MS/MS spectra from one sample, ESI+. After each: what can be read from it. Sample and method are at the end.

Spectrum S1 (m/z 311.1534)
- 70.065 4 <C4H8N+>
- 74.060 10 <C3H8NO+>
- 81.034 6 <C5H5O+>
- 81.045 10 <C4H5N2+>
- 85.065 5 <C5H9O+>
- 95.052 5
- 95.086 5 <C7H11+>
- 122.071 40 <C6H8N3+>
- 123.079 80 <C6H9N3+•>
- 124.083 7
- 124.087 59 <C6H10N3+>
- 144.048 39 <C6H10NOS+>
- 146.050 5
- 151.086 6 <C8H11N2O+>
- 154.044 6 <C6H8N3S+>
- 163.123 9 <C10H15N2+>
- 166.031 4
- 189.082 5
- 190.090 7 <C8H16NO2S+>
- 195.125 8 <C9H15N4O+>
- 205.122 14
- 238.101 98 <C11H16N3OS+ (C3H7NO lost)>
- 239.104 9
- 253.155 9
- 266.911 6
- 294.128 5 <C14H20N3O2S+ (NH3 lost)>
- 311.154 100 <C14H23N4O2S+ (precursor)>
Call: Ion C14H23N4O2S+; neutral C14H22N4O2S, RDBE 6; structure open. RT = 43 s

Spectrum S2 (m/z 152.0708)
- 59.050 2
- 65.039 1
- 82.014 1
- 86.993 1
- 92.050 1
- 100.024 5
- 101.025 2
- 102.022 2
- 105.003 2
- 110.009 2
- 110.060 82 <C6H8NO+ (C2H2O lost)>
- 111.044 3
- 111.063 5
- 111.968 1
- 128.019 9
- 129.020 3
- 130.017 4
- 134.060 3
- 146.030 1
- 152.071 100 <C8H10NO2+ (precursor)>
Call: Acetaminophen, CC(=O)Nc1ccc(O)cc1; C8H9NO2, [M+H]+. No standard was run. Class: Phenols. Estimated probability 0.95. RT = 44 s.
Ranked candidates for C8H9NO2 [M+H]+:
  Acetaminophen, CC(=O)Nc1ccc(O)cc1 (0.95)
  not listed (0.05)

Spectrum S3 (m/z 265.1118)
- 80.050 1
- 81.045 3
- 122.071 100 <C6H8N3+>
- 123.068 1
- 123.075 7
- 123.079 2
- 124.087 1
- 144.048 21 <C6H10NOS+>
- 145.051 1
- 165.102 4
- 265.115 1 <C12H17N4OS+ (precursor)>
Call: The ion is C12H17N4OS+. Class: Diazines. Estimated probability 1.00. RT = 50 s

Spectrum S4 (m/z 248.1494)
- 55.055 3
- 70.065 6 <C4H8N+>
- 71.049 8 <C4H7O+>
- 72.081 63 <C4H10N+>
- 79.054 12 <C6H7+>
- 81.034 2
- 83.049 7 <C5H7O+>
- 84.960 3
- 88.076 18 <C4H10NO+>
- 100.076 12 <C5H10NO+>
- 106.065 12 <C7H8N+>
- 107.049 14 <C7H7O+>
- 120.081 3
- 124.076 16 <C7H10NO+>
- 124.087 7
- 125.060 6 <C7H9O2+>
- 125.925 3
- 142.086 17 <C7H12NO2+>
- 142.123 10 <C8H16NO+>
- 160.097 5 <C7H14NO3+ (C4H8O2 lost)>
- 170.118 5 <C9H16NO2+ (C2H6O3 lost)>
- 194.118 32 <C11H16NO2+ (3 H2O lost)>
- 203.118 3
- 212.128 36 <C11H18NO3+ (2 H2O lost)>
- 213.132 4
- 224.927 19
- 230.104 6
- 230.116 3
- 230.139 100 <C11H20NO4+ (H2O lost)>
- 231.142 12
- 248.149 3 <C11H22NO5+ (precursor)>
Call: Ion C11H22NO5+, likely [M+H]+ of C11H21NO5; structure open. Estimated probability 0.98. RT = 52 s

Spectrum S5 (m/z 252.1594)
- 60.045 2 <C2H6NO+>
- 80.049 3 <C5H6N+>
- 84.081 2 <C5H10N+>
- 85.065 4 <C5H9O+>
- 90.977 3
- 97.960 2
- 120.081 3 <C8H10N+>
- 122.097 13 <C8H12N+>
- 152.107 3 <C9H14NO+>
- 166.086 3 <C9H12NO2+ (C5H10O lost)>
- 186.964 2
- 192.088 7
- 206.118 3 <C12H16NO2+ (C2H6O lost)>
- 206.154 27 <C13H20NO+ (CH2O2 lost)>
- 207.158 3
- 235.107 3
- 252.159 100 <C14H22NO3+ (precursor)>
Call: The ion is C14H22NO3+. Estimated probability 0.99. RT = 54 s

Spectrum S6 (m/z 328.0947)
- 91.888 6
- 96.081 13 <C6H10N+>
- 128.973 6 <C5H2ClO2+>
- 140.071 8 <C7H10NO2+>
- 141.010 18 <C7H6ClO+>
- 141.079 12
- 142.086 37 <C7H12NO2+>
- 169.005 34 <C8H6ClO2+>
- 176.071 7 <C10H10NO2+>
- 198.033 9 <C9H9ClNO2+>
- 264.873 15
- 282.089 15 <C14H17ClNO3+ (CH2O2 lost)>
- 284.085 8
- 310.085 26 <C15H17ClNO4+ (H2O lost)>
- 328.095 100 <C15H19ClNO5+ (precursor)>
Call: Ion C15H19ClNO5+, likely [M+H]+ of C15H18ClNO5; structure open. Class: Carboxylic acids and derivatives. Estimated probability 0.92. RT = 57 s

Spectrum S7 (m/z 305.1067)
- 70.066 3
- 81.034 5 <C5H5O+>
- 85.917 3
- 88.886 3
- 90.977 27
- 99.028 3
- 122.071 100 <C6H8N3+>
- 123.079 74 <C6H9N3+•>
- 124.083 5
- 126.972 3
- 129.000 3
- 145.097 6 <C6H13N2O2+>
- 151.076 8 <C9H11O2+>
- 155.087 3
- 157.061 9
- 198.943 3
- 226.894 3
- 253.881 5
- 264.872 6
- 305.106 63 <C14H17N4O2S+ (precursor)>
Call: The ion is C14H17N4O2S+. Class: Diazines. Estimated probability 0.96. RT = 59 s.
Ranked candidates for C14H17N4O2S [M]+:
  Cc1ncc(C[n+]2csc(CCOC=C=O)c2C)c(N)n1 (in silico) (0.09)
  CC(=O)Nc1nc(C)ncc1C[n+]1csc(CC=O)c1C (in silico) (0.09)
  not listed (0.82)

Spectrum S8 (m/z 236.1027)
- 54.996 2
- 55.935 3
- 64.035 2
- 79.042 2
- 87.044 4 <C4H7O2+>
- 90.977 23
- 95.085 3 <C7H11+>
- 101.059 3
- 114.102 2
- 120.081 28 <C8H10N+>
- 134.060 3
- 137.107 9 <C8H13N2+ (C3HNO3 lost)>
- 143.014 3
- 145.123 3
- 148.982 3
- 150.066 6 <C7H8N3O+ (C4H6O2 lost)>
- 165.912 3
- 166.086 34 <C9H12NO2+ (C2H2N2O lost)>
- 176.071 3
- 177.103 3 <C10H13N2O+ (CHNO2 lost)>
- 183.912 6
- 192.102 5
- 200.082 4 <C11H10N3O+ (2 H2O lost)>
- 213.923 15
- 218.092 77 <C11H12N3O2+ (H2O lost)>
- 218.117 4
- 219.096 9
- 219.934 3
- 236.103 100 <C11H14N3O3+ (precursor)>
Call: Best ion formula, uncertain: C11H14N3O3+. Estimated probability 0.69. RT = 59 s

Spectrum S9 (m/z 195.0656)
- 55.018 3 <C3H3O+>
- 58.066 3
- 83.930 4
- 85.945 3
- 89.060 17
- 94.041 4 <C6H6O+•>
- 107.049 8 <C7H7O+ (C3H4O3 lost)>
- 111.055 5
- 113.940 3
- 113.964 3
- 119.951 4
- 121.028 2 <C7H5O2+ (C3H6O2 lost)>
- 121.065 6 <C8H9O+ (C2H2O3 lost)>
- 125.060 15 <C7H9O2+ (C3H2O2 lost)>
- 125.965 5
- 126.972 6
- 127.980 4
- 131.049 5 <C9H7O+ (CH2O2 + H2O lost)>
- 131.951 11
- 133.086 4
- 135.044 7 <C8H7O2+ (C2H4O2 lost)>
- 136.076 10
- 139.076 3 <C8H11O2+ (C2O2 lost)>
- 140.952 3
- 149.060 30 <C9H9O2+ (CH2O2 lost)>
- 149.962 10
- 150.055 4
- 150.091 3
- 151.087 6
- 153.055 39 <C8H9O3+ (C2H2O lost)>
- 154.058 4
- 167.070 8 <C9H11O3+ (CO lost)>
- 172.978 11
- 177.055 43 <C10H9O3+ (H2O lost)>
- 178.058 5
- 195.066 100 <C10H11O4+ (precursor)>
Call: Ion C10H11O4+, likely [M+H]+ of C10H10O4; structure open. Estimated probability 0.95. RT = 62 s

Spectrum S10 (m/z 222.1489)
- 55.055 7 <C4H7+>
- 59.050 1
- 83.049 2 <C5H7O+>
- 101.060 11 <C5H9O2+>
- 110.060 1
- 113.964 1
- 122.097 47 <C8H12N+>
- 123.100 4
- 136.076 2 <C8H10NO+ (C5H10O lost)>
- 137.964 1
- 141.959 2
- 155.975 2
- 156.983 1
- 159.945 1
- 159.969 1
- 165.055 1
- 177.957 1
- 182.081 1
- 200.973 1
- 222.149 100 <C13H20NO2+ (precursor)>
Call: The ion is C13H20NO2+. Estimated probability 1.00. RT = 74 s.
Ranked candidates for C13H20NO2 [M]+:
  Cc1cc(C)[n+](CCCCC(=O)O)c(C)c1 (in silico) (0.14)
  not listed (0.86)

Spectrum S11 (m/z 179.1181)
- 57.034 4
- 69.034 4 <C4H5O+>
- 70.065 4
- 70.942 12
- 73.029 8
- 82.882 4
- 91.889 6
- 91.924 5
- 103.076 5
- 105.033 7 <C7H5O+ (C3H10N2 lost)>
- 106.065 17 <C7H8N+ (C3H7NO lost)>
- 108.044 60 <C6H6NO+ (C4H9N lost)>
- 109.048 5
- 111.968 97
- 120.081 33 <C8H10N+ (C2H5NO lost)>
- 123.080 5 <C8H11O+ (C2H4N2 lost)>
- 129.979 24
- 132.970 10
- 134.060 27 <C8H8NO+ (C2H7N lost)>
- 134.996 4
- 137.108 100 <C8H13N2+ (C2H2O lost)>
- 138.111 5
- 139.964 33
- 152.071 33
- 155.975 7
- 157.974 11
- 161.107 85 <C10H13N2+ (H2O lost)>
- 162.111 13
- 174.985 22
- 179.119 22 <C10H15N2O+ (precursor)>
Call: The ion is C10H15N2O+. Estimated probability 0.99. RT = 88 s

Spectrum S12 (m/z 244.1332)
- 71.049 3 <C4H7O+>
- 84.081 3 <C5H10N+>
- 102.091 16 <C5H12NO+>
- 118.027 2
- 123.044 3 <C7H7O2+>
- 123.080 2 <C8H11O+>
- 123.117 5 <C9H15+>
- 125.047 5 <C6H7NO2+•>
- 138.092 2 <C8H12NO+>
- 149.107 11
- 209.924 3
- 214.087 3 <C13H12NO2+ (C2H6 lost)>
- 229.109 22 <C14H15NO2+•>
- 230.112 5
- 244.133 100 <C15H18NO2+ (precursor)>
Call: The ion is C15H18NO2+. Estimated probability 0.98. RT = 94 s.
Ranked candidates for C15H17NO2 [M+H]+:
  4-methoxy-N-(4-methoxyphenyl)-N-methylaniline, COc1ccc(N(C)c2ccc(OC)cc2)cc1 (0.12)
  not listed (0.88)

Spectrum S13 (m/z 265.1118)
- 57.997 1
- 71.078 2
- 72.081 3
- 81.045 5 <C4H5N2+>
- 110.071 2
- 115.045 2
- 116.053 1
- 118.086 3
- 119.156 1
- 120.081 100 <C8H10N+>
- 121.084 8
- 122.071 86 <C6H8N3+>
- 123.075 7
- 123.079 28 <C6H9N3+•>
- 128.954 2
- 143.066 1
- 144.048 13 <C6H10NOS+>
- 145.051 2
- 156.023 2
- 191.129 2
- 219.149 2
- 220.089 8 <C11H14N3S+ (CH3NO lost)>
- 221.094 2
- 232.040 2
- 234.905 2
- 237.117 10 <C11H17N4S+ (CO lost)>
- 247.101 2
- 265.112 56 <C12H17N4OS+ (precursor)>
Call: The ion is C12H17N4OS+. Class: Diazines. Estimated probability 1.00. RT = 95 s

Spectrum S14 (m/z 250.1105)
- 69.070 16 <C5H9+>
- 72.107 4
- 73.896 4
- 76.022 13 <C2H6NS+>
- 88.955 4
- 118.032 11 <C4H8NOS+>
- 122.027 100 <C3H8NO2S+>
- 124.023 5
- 135.040 4
- 146.027 10 <C5H8NO2S+>
- 164.038 62 <C5H10NO3S+ (C5H10O lost)>
- 190.123 5
- 192.102 8
- 207.077 6
- 224.927 5
- 226.923 8
- 233.092 16
- 243.070 4
- 250.107 9
Call: Ion C10H20NO4S+, likely [M+H]+ of C10H19NO4S; structure open. Class: Carboxylic acids and derivatives. Estimated probability 0.94. RT = 113 s.
Ranked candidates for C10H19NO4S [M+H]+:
  N-acetylfelinine*, CC(=O)NC(CSC(C)(C)CCO)C(=O)O (0.17)
  CC(=O)NC(CSCCC(C)(C)O)C(=O)O (0.04)
  not listed (0.79)

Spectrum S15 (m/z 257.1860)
- 71.086 2
- 84.081 4
- 89.060 3
- 98.096 100 <C6H12N+>
- 99.100 7
- 102.091 24 <C5H12NO+>
- 107.137 2
- 114.128 2
- 116.967 2
- 123.117 6 <C9H15+>
- 126.092 6 <C7H12NO+>
- 241.761 2
- 257.186 44 <C13H25N2O3+ (precursor)>
Call: Ion C13H25N2O3+, likely [M+H]+ of C13H24N2O3; structure open. Class: Carboxylic acids and derivatives. Estimated probability 0.80. RT = 113 s.
Ranked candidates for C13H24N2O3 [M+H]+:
  3-methyl-2-(3-piperidin-1-ylpropanoylamino)butanoic acid, CC(C)C(NC(=O)CCN1CCCCC1)C(=O)O (0.11)
  4-methyl-2-[(2-piperidin-1-ylacetyl)amino]pentanoic acid, CC(C)CC(NC(=O)CN1CCCCC1)C(=O)O (0.08)
  3-methyl-2-[(2-piperidin-1-ylacetyl)amino]pentanoic acid, CCC(C)C(NC(=O)CN1CCCCC1)C(=O)O (0.06)
  CCC(C)C(NC(=O)C1CCCCN1C)C(=O)O (0.03)
  not listed (0.72)

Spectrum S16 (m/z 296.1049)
- 72.081 1
- 86.096 2
- 87.044 2
- 89.060 3
- 91.054 2
- 96.044 3
- 96.081 6 <C6H10N+>
- 103.039 4
- 110.071 3
- 110.097 2
- 116.071 2
- 122.071 3
- 123.079 3
- 124.087 3
- 125.015 5 <C7H6Cl+>
- 126.091 1
- 127.099 3
- 128.107 3
- 136.076 29 <C8H10NO+>
- 137.079 5
- 140.026 2
- 141.010 5 <C7H6ClO+>
- 152.026 54 <C8H7ClN+>
- 153.030 5
- 154.023 11
- 169.005 23 <C8H6ClO2+>
- 170.008 3
- 170.037 27 <C8H9ClNO+>
- 171.002 6
- 171.040 3
- 172.034 4
- 198.032 100 <C9H9ClNO2+ (C6H10O lost)>
- 199.035 10
- 200.029 20
- 250.099 3
- 296.105 62 <C15H19ClNO3+ (precursor)>
Call: Ion C15H19ClNO3+, likely [M+H]+ of C15H18ClNO3; structure open. Class: Carboxylic acids and derivatives. Estimated probability 0.94. RT = 121 s

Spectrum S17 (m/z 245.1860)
- 62.938 2
- 86.096 100 <C5H12N+>
- 87.100 5
- 90.000 1
- 100.878 2
- 108.952 2
- 123.080 2
- 124.087 7
- 128.046 22
- 132.102 5 <C6H14NO2+>
- 142.061 21
- 143.045 3
- 149.096 2
- 150.135 2
- 154.025 2
- 156.077 4
- 168.041 10
- 173.083 2
- 199.181 4 <C11H23N2O+ (CH2O2 lost)>
- 214.083 3
- 221.931 3
- 245.186 8 <C12H25N2O3+ (precursor)>
Call: Ion C12H25N2O3+, likely [M+H]+ of C12H24N2O3; structure open. Class: Carboxylic acids and derivatives. Estimated probability 0.94. RT = 122 s.
Ranked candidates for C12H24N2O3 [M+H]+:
  Leucylleucine, CC(C)CC(N)C(=O)NC(CC(C)C)C(=O)O (0.29)
  H-Leu-Ile-OH, CCC(C)C(NC(=O)C(N)CC(C)C)C(=O)O (0.15)
  H-Ile-Leu-OH, CCC(C)C(N)C(=O)NC(CC(C)C)C(=O)O (0.07)
  Isoleucylisoleucine, CCC(C)C(N)C(=O)NC(C(=O)O)C(C)CC (0.04)
  not listed (0.45)

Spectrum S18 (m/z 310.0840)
- 81.034 4 <C5H5O+>
- 81.070 2
- 91.889 2
- 120.049 2
- 122.072 4
- 123.079 4
- 125.015 8 <C7H6Cl+>
- 127.902 2
- 136.076 3
- 140.027 3
- 140.071 3
- 141.010 8 <C7H6ClO+>
- 141.055 2
- 142.086 6 <C7H12NO2+>
- 146.027 14
- 147.024 2
- 148.020 2
- 152.026 59 <C8H7ClN+>
- 153.030 3
- 154.023 10
- 169.005 30 <C8H6ClO2+>
- 170.008 4
- 170.037 24 <C8H9ClNO+>
- 171.002 3
- 171.041 3
- 172.033 3
- 180.102 2
- 198.032 100 <C9H9ClNO2+>
- 199.036 12
- 200.029 22
- 264.078 10 <C14H15ClNO2+ (CH2O2 lost)>
- 272.983 2
- 275.203 2
- 310.084 58 <C15H17ClNO4+ (precursor)>
Call: Ion C15H17ClNO4+, likely [M+H]+ of C15H16ClNO4; structure open. Class: Carboxylic acids and derivatives. Estimated probability 0.95. RT = 124 s.
Ranked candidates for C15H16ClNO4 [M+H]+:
  O=C(O)CC1=CCCN(C(C(=O)O)c2ccccc2Cl)C1 (in silico) (0.12)
  O=C(O)CC1=CCN(C(C(=O)O)c2ccccc2Cl)CC1 (in silico) (0.03)
  not listed (0.85)

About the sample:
Species: Homo sapiens
MS platform: Q Exactive
Preparation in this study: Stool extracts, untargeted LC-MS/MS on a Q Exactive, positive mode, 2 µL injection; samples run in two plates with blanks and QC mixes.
Study design: Stool metabolomics of people with schizophrenia in an aging study, measured by untargeted LC-MS in positive mode across two plates.
Material: stool
Method: positive mode, Q Exactive
Clinical group: schizophrenia
Study: Schizophrenia and aging study
MassIVE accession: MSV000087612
